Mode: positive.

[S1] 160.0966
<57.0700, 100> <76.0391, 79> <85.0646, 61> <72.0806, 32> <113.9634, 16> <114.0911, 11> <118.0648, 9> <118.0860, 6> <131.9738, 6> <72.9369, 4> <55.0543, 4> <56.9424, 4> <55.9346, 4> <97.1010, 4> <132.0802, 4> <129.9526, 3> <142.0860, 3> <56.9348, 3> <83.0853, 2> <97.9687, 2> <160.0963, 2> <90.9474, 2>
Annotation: Likely formula C7H13NO3 ([M+H]+, ion C7H14NO3+). Estimated probability 1.00. Observed at 199 s.
Fragment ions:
  m/z 57.0700 C4H9+ (C3H5NO3 lost)
  m/z 72.0806 C4H10N+ (C3H4O3 lost)
  m/z 76.0391 C2H6NO2+ (C5H8O lost)
  m/z 85.0646 C5H9O+ (C2H5NO2 lost)
  m/z 114.0911 C6H12NO+ (CH2O2 lost)
  m/z 118.0860 C5H12NO2+ (C2H2O lost)
  m/z 160.0963 C7H14NO3+ precursor
Possible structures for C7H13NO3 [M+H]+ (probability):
  Gly-C5:0, CCCCC(=O)NCC(=O)O: 0.31
  Isovalerylglycine, CC(C)CC(=O)NCC(=O)O: 0.15
  2-methylbutyrylglycine, CCC(C)C(=O)NCC(=O)O: 0.05
  something else: 0.49

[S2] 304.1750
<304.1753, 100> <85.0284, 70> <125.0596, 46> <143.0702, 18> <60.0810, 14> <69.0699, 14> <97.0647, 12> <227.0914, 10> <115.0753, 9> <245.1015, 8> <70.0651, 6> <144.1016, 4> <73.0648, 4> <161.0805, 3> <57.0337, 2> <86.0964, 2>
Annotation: Level 3: CAR 7:1;O2 | C14H25NO6 | [M+H]+. Observed at 191 s.
Fragment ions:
  m/z 60.0810 C3H10N+
  m/z 69.0699 C5H9+
  m/z 70.0651 C4H8N+
  m/z 73.0648 C4H9O+
  m/z 85.0284 C4H5O2+
  m/z 97.0647 C6H9O+
  m/z 115.0753 C6H11O2+ (C8H15NO4 lost)
  m/z 125.0596 C7H9O2+ (C7H17NO4 lost)
  m/z 143.0702 C7H11O3+ (C7H15NO3 lost)
  m/z 144.1016 C7H14NO2+ (C7H12O4 lost)
  m/z 161.0805 C7H13O4+ (C7H13NO2 lost)
  m/z 227.0914 C11H15O5+ (C3H11NO lost)
  m/z 245.1015 C11H17O6+ (C3H9N lost)
  m/z 304.1753 C14H26NO6+ precursor

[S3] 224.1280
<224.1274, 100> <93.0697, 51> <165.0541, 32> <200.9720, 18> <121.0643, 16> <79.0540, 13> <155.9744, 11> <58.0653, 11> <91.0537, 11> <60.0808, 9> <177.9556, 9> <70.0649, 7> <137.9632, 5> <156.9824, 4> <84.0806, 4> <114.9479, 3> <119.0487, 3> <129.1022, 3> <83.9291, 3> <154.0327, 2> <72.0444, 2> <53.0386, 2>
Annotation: Composition C12H18NO3+; not identified further. Estimated probability 1.00. Observed at 199 s.
Fragment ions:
  m/z 53.0386 C4H5+ (C8H13NO3 lost)
  m/z 58.0653 C3H8N+ (C9H10O3 lost)
  m/z 60.0808 C3H10N+ (C9H8O3 lost)
  m/z 70.0649 C4H8N+ (C8H10O3 lost)
  m/z 72.0444 C3H6NO+ (C9H12O2 lost)
  m/z 79.0540 C6H7+ (C6H11NO3 lost)
  m/z 84.0806 C5H10N+ (C7H8O3 lost)
  m/z 91.0537 C7H7+ (C5H11NO3 lost)
  m/z 93.0697 C7H9+ (C5H9NO3 lost)
  m/z 119.0487 C8H7O+ (C4H11NO2 lost)
  m/z 121.0643 C8H9O+ (C4H9NO2 lost)
  m/z 165.0541 C9H9O3+ (C3H9N lost)
  m/z 224.1274 C12H18NO3+ precursor

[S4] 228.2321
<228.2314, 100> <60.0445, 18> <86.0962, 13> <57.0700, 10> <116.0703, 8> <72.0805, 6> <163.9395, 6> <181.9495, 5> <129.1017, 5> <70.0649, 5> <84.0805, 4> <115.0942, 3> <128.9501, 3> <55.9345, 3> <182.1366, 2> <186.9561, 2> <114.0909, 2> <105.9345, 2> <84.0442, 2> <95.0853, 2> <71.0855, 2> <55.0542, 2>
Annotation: Composition C14H30NO+; not identified further. Estimated probability 0.98. Observed at 198 s.
Fragment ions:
  m/z 55.0542 C4H7+ (C10H23NO lost)
  m/z 57.0700 C4H9+ (C10H21NO lost)
  m/z 60.0445 C2H6NO+ (C12H24 lost)
  m/z 70.0649 C4H8N+ (C10H22O lost)
  m/z 71.0855 C5H11+ (C9H19NO lost)
  m/z 72.0805 C4H10N+ (C10H20O lost)
  m/z 84.0805 C5H10N+ (C9H20O lost)
  m/z 86.0962 C5H12N+ (C9H18O lost)
  m/z 95.0853 C7H11+ (C7H19NO lost)
  m/z 114.0909 C6H12NO+ (C8H18 lost)
  m/z 228.2314 C14H30NO+ precursor
Possible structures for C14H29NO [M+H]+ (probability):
  Tetradecanamide, CCCCCCCCCCCCCC(N)=O: 0.07
  N-dodecylacetamide, CCCCCCCCCCCCNC(C)=O: 0.04
  something else: 0.89

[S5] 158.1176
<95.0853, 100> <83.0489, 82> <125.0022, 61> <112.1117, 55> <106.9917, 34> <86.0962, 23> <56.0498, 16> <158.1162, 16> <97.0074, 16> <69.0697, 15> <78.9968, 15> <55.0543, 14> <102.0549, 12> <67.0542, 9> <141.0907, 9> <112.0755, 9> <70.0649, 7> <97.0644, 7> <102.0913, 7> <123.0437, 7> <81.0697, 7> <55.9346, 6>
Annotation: Composition C8H16NO2+; not identified further. Estimated probability 1.00. Observed at 196 s.
Fragment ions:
  m/z 55.0543 C4H7+ (C4H9NO2 lost)
  m/z 56.0498 C3H6N+ (C5H10O2 lost)
  m/z 67.0542 C5H7+ (C3H9NO2 lost)
  m/z 69.0697 C5H9+ (C3H7NO2 lost)
  m/z 70.0649 C4H8N+ (C4H8O2 lost)
  m/z 81.0697 C6H9+ (C2H7NO2 lost)
  m/z 83.0489 C5H7O+ (C3H9NO lost)
  m/z 86.0962 C5H12N+ (C3H4O2 lost)
  m/z 95.0853 C7H11+ (CH5NO2 lost)
  m/z 97.0644 C6H9O+ (C2H7NO lost)
  m/z 102.0549 C4H8NO2+ (C4H8 lost)
  m/z 102.0913 C5H12NO+ (C3H4O lost)
  m/z 112.0755 C6H10NO+ (C2H6O lost)
  m/z 112.1117 C7H14N+ (CH2O2 lost)
  m/z 141.0907 C8H13O2+ (NH3 lost)
  m/z 158.1162 C8H16NO2+ precursor
Possible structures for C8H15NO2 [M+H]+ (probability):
  2-aminooct-4-enoic acid, CCCC=CCC(N)C(=O)O: 0.12
  2-amino-6-methylhept-5-enoic acid, CC(C)=CCCC(N)C(=O)O: 0.03
  something else: 0.85

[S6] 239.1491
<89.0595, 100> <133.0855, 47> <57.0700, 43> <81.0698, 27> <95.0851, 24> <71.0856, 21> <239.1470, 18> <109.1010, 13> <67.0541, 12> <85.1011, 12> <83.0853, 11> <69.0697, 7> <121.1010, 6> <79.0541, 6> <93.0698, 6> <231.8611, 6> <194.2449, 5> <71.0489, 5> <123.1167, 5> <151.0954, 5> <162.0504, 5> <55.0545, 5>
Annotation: Composition C10H23O6+; not identified further. Estimated probability 0.98. Observed at 193 s.
Fragment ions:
  m/z 55.0545 C4H7+ (C6H16O6 lost)
  m/z 57.0700 C4H9+ (C6H14O6 lost)
  m/z 67.0541 C5H7+ (C5H16O6 lost)
  m/z 69.0697 C5H9+ (C5H14O6 lost)
  m/z 71.0489 C4H7O+ (C6H16O5 lost)
  m/z 71.0856 C5H11+ (C5H12O6 lost)
  m/z 79.0541 C6H7+ (C4H16O6 lost)
  m/z 81.0698 C6H9+ (C4H14O6 lost)
  m/z 83.0853 C6H11+ (C4H12O6 lost)
  m/z 85.1011 C6H13+ (C4H10O6 lost)
  m/z 89.0595 C4H9O2+ (C6H14O4 lost)
  m/z 93.0698 C7H9+ (C3H14O6 lost)
  m/z 95.0851 C7H11+ (C3H12O6 lost)
  m/z 109.1010 C8H13+ (C2H10O6 lost)
  m/z 121.1010 C9H13+ (CH10O6 lost)
  m/z 123.1167 C9H15+ (CH8O6 lost)
  m/z 133.0855 C6H13O3+ (C4H10O3 lost)
  m/z 151.0954 C6H15O4+ (C4H8O2 lost)
  m/z 239.1470 C10H23O6+ precursor
Possible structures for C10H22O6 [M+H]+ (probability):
  pentaethylene glycol, OCCOCCOCCOCCOCCO: 0.30
  something else: 0.70

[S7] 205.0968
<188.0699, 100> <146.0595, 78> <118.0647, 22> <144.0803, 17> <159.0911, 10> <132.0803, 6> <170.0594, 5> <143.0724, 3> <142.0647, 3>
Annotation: C11H12N2O2, seen as [M+H]+. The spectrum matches Tryptophan, c12ccccc1[nH]cc2CC(N)C(=O)O (MSI level 2). The spectrum does not separate it from O=C(O)CNCc1c[nH]c2ccccc12. Observed at 188 s.
Fragment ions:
  m/z 118.0647 C8H8N+ (C3H5NO2 lost)
  m/z 132.0803 C9H10N+ (C2H3NO2 lost)
  m/z 142.0647 C10H8N+ (CH5NO2 lost)
  m/z 144.0803 C10H10N+ (CH3NO2 lost)
  m/z 146.0595 C9H8NO+ (C2H5NO lost)
  m/z 159.0911 C10H11N2+ (CH2O2 lost)
  m/z 170.0594 C11H8NO+ (H2O + NH3 lost)
  m/z 188.0699 C11H10NO2+ (NH3 lost)

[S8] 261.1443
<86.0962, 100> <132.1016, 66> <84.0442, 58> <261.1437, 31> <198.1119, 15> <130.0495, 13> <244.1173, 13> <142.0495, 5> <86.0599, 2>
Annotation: Putatively gamma-Glutamylleucine (C11H20N2O5, [M+H]+): CC(C)CC(NC(=O)CCC(N)C(=O)O)C(=O)O Regioisomers cannot be ruled out by MS2. Observed at 200 s.
Fragment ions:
  m/z 84.0442 C4H6NO+ (C7H15NO4 lost)
  m/z 86.0599 C4H8NO+ (C7H13NO4 lost)
  m/z 86.0962 C5H12N+ (C6H9NO5 lost)
  m/z 130.0495 C5H8NO3+ (C6H13NO2 lost)
  m/z 132.1016 C6H14NO2+ (C5H7NO3 lost)
  m/z 142.0495 C6H8NO3+ (C5H13NO2 lost)
  m/z 198.1119 C10H16NO3+ (CH5NO2 lost)
  m/z 244.1173 C11H18NO5+ (NH3 lost)
  m/z 261.1437 C11H21N2O5+ precursor

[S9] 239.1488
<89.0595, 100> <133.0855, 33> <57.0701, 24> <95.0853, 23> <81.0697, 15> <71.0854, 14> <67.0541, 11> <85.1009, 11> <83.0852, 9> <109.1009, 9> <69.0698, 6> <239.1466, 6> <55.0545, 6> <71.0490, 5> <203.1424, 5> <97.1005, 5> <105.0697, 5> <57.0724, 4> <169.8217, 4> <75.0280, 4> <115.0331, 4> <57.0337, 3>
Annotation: Composition C10H23O6+; not identified further. Estimated probability 0.98. Observed at 200 s.
Fragment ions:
  m/z 55.0545 C4H7+ (C6H16O6 lost)
  m/z 57.0701 C4H9+ (C6H14O6 lost)
  m/z 67.0541 C5H7+ (C5H16O6 lost)
  m/z 69.0698 C5H9+ (C5H14O6 lost)
  m/z 71.0490 C4H7O+ (C6H16O5 lost)
  m/z 71.0854 C5H11+ (C5H12O6 lost)
  m/z 81.0697 C6H9+ (C4H14O6 lost)
  m/z 83.0852 C6H11+ (C4H12O6 lost)
  m/z 85.1009 C6H13+ (C4H10O6 lost)
  m/z 89.0595 C4H9O2+ (C6H14O4 lost)
  m/z 95.0853 C7H11+ (C3H12O6 lost)
  m/z 97.1005 C7H13+ (C3H10O6 lost)
  m/z 105.0697 C8H9+ (C2H14O6 lost)
  m/z 109.1009 C8H13+ (C2H10O6 lost)
  m/z 133.0855 C6H13O3+ (C4H10O3 lost)
  m/z 239.1466 C10H23O6+ precursor
Possible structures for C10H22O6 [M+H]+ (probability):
  pentaethylene glycol, OCCOCCOCCOCCOCCO: 0.30
  something else: 0.70

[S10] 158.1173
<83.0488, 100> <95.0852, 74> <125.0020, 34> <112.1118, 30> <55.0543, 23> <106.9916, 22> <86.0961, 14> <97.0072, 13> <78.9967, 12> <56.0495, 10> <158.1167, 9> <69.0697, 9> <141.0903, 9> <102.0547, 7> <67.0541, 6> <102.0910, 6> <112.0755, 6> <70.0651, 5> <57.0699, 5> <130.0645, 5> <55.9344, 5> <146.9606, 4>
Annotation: Composition C8H16NO2+; not identified further. Estimated probability 1.00. Observed at 188 s.
Fragment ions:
  m/z 55.0543 C4H7+ (C4H9NO2 lost)
  m/z 56.0495 C3H6N+ (C5H10O2 lost)
  m/z 57.0699 C4H9+ (C4H7NO2 lost)
  m/z 67.0541 C5H7+ (C3H9NO2 lost)
  m/z 69.0697 C5H9+ (C3H7NO2 lost)
  m/z 70.0651 C4H8N+ (C4H8O2 lost)
  m/z 83.0488 C5H7O+ (C3H9NO lost)
  m/z 86.0961 C5H12N+ (C3H4O2 lost)
  m/z 95.0852 C7H11+ (CH5NO2 lost)
  m/z 102.0547 C4H8NO2+ (C4H8 lost)
  m/z 102.0910 C5H12NO+ (C3H4O lost)
  m/z 112.0755 C6H10NO+ (C2H6O lost)
  m/z 112.1118 C7H14N+ (CH2O2 lost)
  m/z 141.0903 C8H13O2+ (NH3 lost)
  m/z 158.1167 C8H16NO2+ precursor
Possible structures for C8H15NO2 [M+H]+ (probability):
  2-aminooct-4-enoic acid, CCCC=CCC(N)C(=O)O: 0.12
  2-amino-6-methylhept-5-enoic acid, CC(C)=CCCC(N)C(=O)O: 0.03
  something else: 0.85

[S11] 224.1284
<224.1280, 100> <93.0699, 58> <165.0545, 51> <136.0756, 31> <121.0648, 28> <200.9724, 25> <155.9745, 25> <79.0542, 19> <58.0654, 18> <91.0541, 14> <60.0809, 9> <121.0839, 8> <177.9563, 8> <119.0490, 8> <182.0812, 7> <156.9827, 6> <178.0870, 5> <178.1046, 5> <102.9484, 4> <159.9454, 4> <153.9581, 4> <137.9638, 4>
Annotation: Composition C12H18NO3+; not identified further. Estimated probability 1.00. Observed at 192 s.
Fragment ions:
  m/z 58.0654 C3H8N+ (C9H10O3 lost)
  m/z 60.0809 C3H10N+ (C9H8O3 lost)
  m/z 79.0542 C6H7+ (C6H11NO3 lost)
  m/z 91.0541 C7H7+ (C5H11NO3 lost)
  m/z 93.0699 C7H9+ (C5H9NO3 lost)
  m/z 119.0490 C8H7O+ (C4H11NO2 lost)
  m/z 121.0648 C8H9O+ (C4H9NO2 lost)
  m/z 136.0756 C8H10NO+ (C4H8O2 lost)
  m/z 165.0545 C9H9O3+ (C3H9N lost)
  m/z 182.0812 C9H12NO3+ (C3H6 lost)
  m/z 224.1280 C12H18NO3+ precursor

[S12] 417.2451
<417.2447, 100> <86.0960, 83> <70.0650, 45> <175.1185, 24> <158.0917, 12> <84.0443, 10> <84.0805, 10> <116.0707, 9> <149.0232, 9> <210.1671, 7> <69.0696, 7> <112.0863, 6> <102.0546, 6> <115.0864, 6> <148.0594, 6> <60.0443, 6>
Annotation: Likely formula C17H32N6O6 ([M+H]+, ion C17H33N6O6+). Estimated probability 0.97. Observed at 191 s.
Fragment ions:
  m/z 60.0443 C2H6NO+
  m/z 69.0696 C5H9+
  m/z 70.0650 C4H8N+
  m/z 84.0443 C4H6NO+
  m/z 84.0805 C5H10N+
  m/z 86.0960 C5H12N+
  m/z 102.0546 C4H8NO2+
  m/z 112.0863 C5H10N3+
  m/z 115.0864 C5H11N2O+
  m/z 116.0707 C5H10NO2+
  m/z 148.0594 C5H10NO4+
  m/z 149.0232 C8H5O3+
  m/z 158.0917 C6H12N3O2+
  m/z 175.1185 C6H15N4O2+
  m/z 417.2447 C17H33N6O6+ precursor

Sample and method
Source: Mus musculus
Acquired on: Q Exactive
Data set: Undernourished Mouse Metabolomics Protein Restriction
